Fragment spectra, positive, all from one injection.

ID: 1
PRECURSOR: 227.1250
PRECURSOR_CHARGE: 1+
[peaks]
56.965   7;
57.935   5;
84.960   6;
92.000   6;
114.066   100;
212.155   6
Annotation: Composition C8H15N6O2+; not identified further. Confidence 0.99. RT = 20.2 min Collision energy 53.
Peaks:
  114.066 = C4H8N3O+

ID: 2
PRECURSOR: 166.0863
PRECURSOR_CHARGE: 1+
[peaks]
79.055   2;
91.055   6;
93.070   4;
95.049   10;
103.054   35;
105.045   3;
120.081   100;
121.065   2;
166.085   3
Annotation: Putatively Phenylalanine (C9H11NO2, [M+H]+): NC(Cc1ccccc1)C(=O)O Isomers are not excluded. (Carboxylic acids and derivatives). RT = 20.2 min Collision energy 53.
Peaks:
  79.055 = C6H7+ from *c1ccccc1
  91.055 = C7H7+ benzyl/tropylium
  93.070 = C7H9+ from *Cc1ccccc1
  95.049 = C6H7O+ (loss of C3H5NO)
  103.054 = C8H7+ (loss of CH5NO2)
  120.081 = C8H10N+ phenylalanine immonium
  166.085 = C9H12NO2+ precursor

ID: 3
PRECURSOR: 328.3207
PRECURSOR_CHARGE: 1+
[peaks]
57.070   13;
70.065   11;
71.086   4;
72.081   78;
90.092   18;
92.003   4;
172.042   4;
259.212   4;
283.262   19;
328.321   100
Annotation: Likely formula C20H41NO2 ([M+H]+, ion C20H42NO2+). Likely class: Fatty Acyls. Confidence 0.97. RT = 20.2 min Collision energy 53.
Peaks:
  57.070 = C4H9+
  70.065 = C4H8N+
  71.086 = C5H11+
  72.081 = C4H10N+
  90.092 = C4H12NO+
  328.321 = C20H42NO2+ precursor
Chance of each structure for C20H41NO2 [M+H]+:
  2-(dimethylamino)ethyl hexadecanoate, CCCCCCCCCCCCCCCC(=O)OCCN(C)C 16%
  1-(dimethylamino)ethyl hexadecanoate, CCCCCCCCCCCCCCCC(=O)OC(C)N(C)C 9%
  not listed 75%

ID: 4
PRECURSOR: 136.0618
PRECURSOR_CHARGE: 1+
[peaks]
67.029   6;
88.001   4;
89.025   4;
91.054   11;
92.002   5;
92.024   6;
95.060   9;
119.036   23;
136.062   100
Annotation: Composition C5H6N5+; not identified further. Likely class: Imidazopyrimidines. Confidence 1.00. RT = 20.3 min Collision energy 53.
Peaks:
  67.029 = C3H3N2+ (loss of C2H3N3)
  92.024 = C4H2N3+ (loss of CH4N2)
  119.036 = C5H3N4+ (loss of NH3)
  136.062 = C5H6N5+ precursor

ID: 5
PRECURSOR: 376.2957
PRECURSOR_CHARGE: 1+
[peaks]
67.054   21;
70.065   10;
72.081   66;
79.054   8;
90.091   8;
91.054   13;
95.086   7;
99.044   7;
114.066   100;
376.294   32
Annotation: C22H38N3O2+ fits the precursor and fragments; [M+H]+ of C22H37N3O2. Structure not assigned. RT = 20.3 min Collision energy 53.
Peaks:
  67.054 = C5H7+
  70.065 = C4H8N+
  72.081 = C4H10N+
  79.054 = C6H7+
  90.091 = C4H12NO+
  91.054 = C7H7+
  95.086 = C7H11+
  99.044 = C5H7O2+
  114.066 = C4H8N3O+
  376.294 = C22H38N3O2+ precursor

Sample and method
Source: Mus musculus
Instrument: Thermo Q Exactive Orbitrap
Study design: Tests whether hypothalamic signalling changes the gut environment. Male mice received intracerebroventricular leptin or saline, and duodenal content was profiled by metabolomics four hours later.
Time: 4 h after injection
Material: duodenum intestinal content
Treatment: vehicle (saline)
This injection: treatment group: Vehicle; sample source: Intestinal content
Dataset: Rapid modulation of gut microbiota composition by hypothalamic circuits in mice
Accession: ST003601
